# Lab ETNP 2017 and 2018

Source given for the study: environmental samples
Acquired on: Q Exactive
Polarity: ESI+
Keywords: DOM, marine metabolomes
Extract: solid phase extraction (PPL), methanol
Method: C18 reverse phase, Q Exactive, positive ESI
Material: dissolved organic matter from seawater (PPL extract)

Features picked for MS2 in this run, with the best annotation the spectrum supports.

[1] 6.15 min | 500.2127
210.149	100	C12H20NO2+
100.076	70
433.145	68
465.171	63
387.143	56	C21H23O7+
405.157	53
415.133	50
327.122	49
373.128	46	C20H21O7+
341.139	40	C20H21O5+
Assignment: Ion formula C23H34NO11+; adduct and structure open. (p = 0.99)

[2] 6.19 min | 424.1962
389.158	100	C21H25O7+ (loss of H2O + NH3)
407.169	79	C21H27O8+ (loss of NH3)
329.139	59	C19H21O5+ (loss of C2H9NO3)
360.146	56
343.154	50	C20H23O5+ (loss of CH7NO3)
371.147	45
357.133	42	C20H21O6+ (loss of CH9NO2)
361.165	42	C20H25O6+ (loss of CH5NO2)
424.200	40	precursor
283.133	38	C18H19O3+
Assignment: C21H30NO8+; most likely C21H26O8 as [M+NH4]+. No structure assigned. (p = 0.92)

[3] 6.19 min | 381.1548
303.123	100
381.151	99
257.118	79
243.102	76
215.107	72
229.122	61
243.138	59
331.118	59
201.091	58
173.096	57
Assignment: No confident match or formula.

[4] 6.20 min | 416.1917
381.153	100	C19H25O8+ (loss of H2O + NH3)
321.134	95	C17H21O6+ (loss of C2H9NO3)
349.129	91	C18H21O7+ (loss of CH9NO2)
303.124	83	C17H19O5+
367.139	82	C18H23O8+ (loss of CH7NO)
335.150	66	C18H23O6+ (loss of CH7NO3)
289.108	60	C16H17O5+
353.161	58	C18H25O7+ (loss of CH5NO2)
186.128	58	C13H16N+
261.112	57
Assignment: Ion formula C19H30NO9+; adduct and structure open. (p = 1.00)

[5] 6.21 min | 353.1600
275.128	100	C16H19O4+ (loss of C2H6O3)
215.107	91	C14H15O2+
335.149	81	C18H23O6+ (loss of H2O)
187.112	68	C13H15O+
353.160	67	precursor
257.117	64	C16H17O3+ (loss of C2H8O4)
247.133	64	C15H19O3+
229.122	63	C15H17O2+
173.096	62	C12H13O+
243.101	61	C15H15O3+
Assignment: C18H25O7+; most likely C18H24O7 as [M+H]+. No structure assigned. (p = 0.92)

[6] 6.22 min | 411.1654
411.164	100	precursor
333.133	90	C18H21O6+ (loss of C2H6O3)
315.122	82	C18H19O5+ (loss of C2H8O4)
255.101	80
361.127	79	C19H21O7+ (loss of CH6O2)
273.112	76	C16H17O4+
301.107	75	C17H17O5+
241.123	69	C16H17O2+
287.127	64	C17H19O4+
245.117	64	C15H17O3+
Assignment: Ion formula C20H27O9+; adduct and structure open. (p = 1.00)

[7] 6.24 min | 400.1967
365.159	100	C19H25O7+ (loss of H2O + NH3)
305.137	64	C17H21O5+ (loss of C2H9NO3)
333.133	61	C18H21O6+ (loss of CH9NO2)
287.127	57	C17H19O4+
319.153	52	C18H23O5+ (loss of CH7NO3)
351.144	50	C18H23O7+ (loss of CH7NO)
347.148	50	C19H23O6+ (loss of 2 H2O + NH3)
383.173	47
259.132	42	C16H19O3+
273.111	42	C16H17O4+
Assignment: C19H30NO8+; most likely C19H26O8 as [M+NH4]+. No structure assigned. (p = 0.99)

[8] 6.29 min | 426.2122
391.176	100	C21H27O7+ (loss of H2O + NH3)
331.154	68	C19H23O5+ (loss of C2H9NO3)
373.165	68	C21H25O6+ (loss of 2 H2O + NH3)
391.137	62
313.143	61	C19H21O4+
359.150	61	C20H23O6+ (loss of CH9NO2)
345.170	57	C20H25O5+ (loss of CH7NO3)
409.139	55
363.143	53	C19H23O7+ (loss of C2H9NO)
409.196	53
Assignment: C21H32NO8+; most likely C21H28O8 as [M+NH4]+. No structure assigned. (p = 0.93)

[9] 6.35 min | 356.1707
324.144	100	C16H22NO6+ (loss of CH4O)
222.113	25	C12H16NO3+
282.134	22	C14H20NO5+ (loss of C3H6O2)
250.107	21	C13H16NO4+
339.144	20	C17H23O7+ (loss of NH3)
356.176	19
321.133	18	C17H21O6+ (loss of H2O + NH3)
208.097	17	C11H14NO3+
293.138	14	C16H21O5+ (loss of CH5NO2)
321.170	11
Assignment: Ion formula C17H26NO7+; adduct and structure open. (p = 1.00)

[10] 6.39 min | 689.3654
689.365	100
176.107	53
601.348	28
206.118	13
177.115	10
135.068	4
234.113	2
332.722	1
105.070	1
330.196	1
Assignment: Unassigned.

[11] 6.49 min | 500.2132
405.152	100	C21H25O8+ (loss of C2H9NO3)
387.140	84
451.156	82
465.169	80
327.122	78
345.133	73
341.138	70	C20H21O5+
433.140	68
415.183	65	C19H29NO9+•
355.117	61	C20H19O6+
Assignment: Ion formula C23H34NO11+; adduct and structure open. (p = 1.00)

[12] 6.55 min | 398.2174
363.181	100	C20H27O6+ (loss of H2O + NH3)
345.170	70	C20H25O5+ (loss of 2 H2O + NH3)
381.154	64
317.175	63	C19H25O4+ (loss of CH7NO3)
363.143	61
303.122	55	C17H19O5+ (loss of C3H13NO2)
349.128	53
335.149	48	C18H23O6+ (loss of C2H9NO)
331.117	35
317.138	35	C18H21O5+ (loss of C2H11NO2)
Assignment: C20H32NO7+; most likely C20H28O7 as [M+NH4]+. No structure assigned. (p = 0.98)
